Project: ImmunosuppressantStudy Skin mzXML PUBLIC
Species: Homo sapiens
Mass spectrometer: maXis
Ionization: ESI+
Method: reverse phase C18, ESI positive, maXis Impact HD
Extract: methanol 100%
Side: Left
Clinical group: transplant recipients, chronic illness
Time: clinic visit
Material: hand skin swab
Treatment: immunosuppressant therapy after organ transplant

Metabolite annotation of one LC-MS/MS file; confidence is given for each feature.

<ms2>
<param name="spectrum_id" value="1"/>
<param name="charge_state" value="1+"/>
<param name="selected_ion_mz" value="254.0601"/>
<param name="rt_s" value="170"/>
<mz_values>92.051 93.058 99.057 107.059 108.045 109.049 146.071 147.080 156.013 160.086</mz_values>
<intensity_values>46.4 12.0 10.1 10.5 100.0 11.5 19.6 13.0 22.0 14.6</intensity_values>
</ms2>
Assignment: C10H12N3O3S+; most likely C10H11N3O3S as [M+H]+. No structure assigned.
Fragment ions: 147.080 C8H9N3+•; 146.071 C8H8N3+; 108.045 C6H6NO+; 93.058 C6H7N+•

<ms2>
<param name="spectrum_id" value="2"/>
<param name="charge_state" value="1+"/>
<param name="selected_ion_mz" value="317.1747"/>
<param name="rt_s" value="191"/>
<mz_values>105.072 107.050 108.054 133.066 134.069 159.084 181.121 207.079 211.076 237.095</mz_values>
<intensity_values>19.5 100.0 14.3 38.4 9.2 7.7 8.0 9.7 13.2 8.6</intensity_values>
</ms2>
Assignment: C19H25O4+; most likely C19H24O4 as [M+H]+. No structure assigned.
Fragment ions: 181.121 C11H17O2+; 133.066 C9H9O+; 107.050 C7H7O+

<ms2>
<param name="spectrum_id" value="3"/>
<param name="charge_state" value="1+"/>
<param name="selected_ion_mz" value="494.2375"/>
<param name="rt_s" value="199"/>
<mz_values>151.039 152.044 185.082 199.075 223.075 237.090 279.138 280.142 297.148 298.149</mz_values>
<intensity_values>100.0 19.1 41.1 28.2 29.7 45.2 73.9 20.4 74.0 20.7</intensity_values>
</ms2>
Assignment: C25H36NO9+; most likely C25H32O9 as [M+NH4]+. No structure assigned.
Fragment ions: 297.148 C19H21O3+; 237.090 C16H13O2+; 223.075 C15H11O2+; 199.075 C13H11O2+; 185.082 C9H13O4+; 151.039 C8H7O3+

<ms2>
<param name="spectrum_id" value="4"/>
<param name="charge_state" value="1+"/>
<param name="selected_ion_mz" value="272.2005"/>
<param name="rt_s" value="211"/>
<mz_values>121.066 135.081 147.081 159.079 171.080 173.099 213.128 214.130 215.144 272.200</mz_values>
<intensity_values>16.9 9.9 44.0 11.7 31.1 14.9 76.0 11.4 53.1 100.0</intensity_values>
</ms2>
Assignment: The ion is C18H26NO+. Likely class: Morphinans.
Fragment ions: 272.200 precursor; 215.144 C15H19O+ (C3H7N lost); 213.128 C15H17O+ (C3H9N lost); 171.080 C12H11O+; 147.081 C10H11O+; 135.081 C9H11O+

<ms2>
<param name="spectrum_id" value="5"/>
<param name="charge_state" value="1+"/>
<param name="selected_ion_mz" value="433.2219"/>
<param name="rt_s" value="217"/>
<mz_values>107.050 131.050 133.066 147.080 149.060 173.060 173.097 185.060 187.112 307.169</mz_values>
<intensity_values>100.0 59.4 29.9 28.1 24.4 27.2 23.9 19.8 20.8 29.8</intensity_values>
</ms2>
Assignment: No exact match. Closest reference: 2-[1,7-bis(4-hydroxyphenyl)heptan-3-yloxy]-6-(hydroxymethyl)oxane-3,4,5-triol, OCC1OC(OC(CCCCc2ccc(O)cc2)CCc2ccc(O)cc2)C(O)C(O)C1O ([M+H]+ 463.2326), shifted by -30.0106 (-CH2O). So [M+H]+ of C24H32O7. The link is tentative.
Fragment ions: 307.169 C21H23O2+; 187.112 C13H15O+; 185.060 C12H9O2+; 173.097 C12H13O+; 173.060 C11H9O2+; 149.060 C9H9O2+; 147.080 C10H11O+; 133.066 C9H9O+; 131.050 C9H7O+; 107.050 C7H7O+

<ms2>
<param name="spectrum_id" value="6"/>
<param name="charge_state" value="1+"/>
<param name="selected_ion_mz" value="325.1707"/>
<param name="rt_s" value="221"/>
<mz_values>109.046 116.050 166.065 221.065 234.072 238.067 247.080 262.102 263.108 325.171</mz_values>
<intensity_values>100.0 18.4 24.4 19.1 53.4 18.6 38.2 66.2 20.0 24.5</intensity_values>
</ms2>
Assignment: Level 2: Citalopram | C20H21FN2O | [M+H]+ | CN(C)CCCC1(c2ccc(F)cc2)OCc2cc(C#N)ccc21 Isomers are not excluded.
Fragment ions: 325.171 precursor; 262.102 C18H13FN+ (C2H9NO lost); 247.080 C17H10FN+•; 238.067 C15H9FNO+ (piece *C1(c2ccc(F)cc2)OCc2cc(C#N)ccc21); 166.065 C12H8N+; 109.046 C7H6F+ fluorobenzyl

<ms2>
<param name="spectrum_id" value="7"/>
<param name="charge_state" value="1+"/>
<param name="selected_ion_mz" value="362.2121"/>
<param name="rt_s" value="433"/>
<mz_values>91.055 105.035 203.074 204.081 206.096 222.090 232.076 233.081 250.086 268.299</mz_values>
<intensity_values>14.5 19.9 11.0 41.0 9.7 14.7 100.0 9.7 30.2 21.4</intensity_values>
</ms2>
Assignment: The ion is C24H28NO2+. This ion alone may not settle the call.
Fragment ions: 250.086 C16H12NO2+; 232.076 C16H10NO+; 206.096 C15H12N+; 204.081 C15H10N+; 203.074 C15H9N+•
